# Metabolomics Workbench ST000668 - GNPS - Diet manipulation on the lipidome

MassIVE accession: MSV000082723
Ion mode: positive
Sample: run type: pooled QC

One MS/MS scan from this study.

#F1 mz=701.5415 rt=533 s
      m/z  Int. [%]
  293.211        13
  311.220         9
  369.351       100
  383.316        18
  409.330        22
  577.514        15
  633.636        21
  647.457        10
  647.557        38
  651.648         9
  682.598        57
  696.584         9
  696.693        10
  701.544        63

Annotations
F1 (701.5415): Likely formula C45H74O4 ([M+Na]+, ion C45H74NaO4+). Likely class: Steroids and steroid derivatives. Another ion of the same compound would help confirm this.
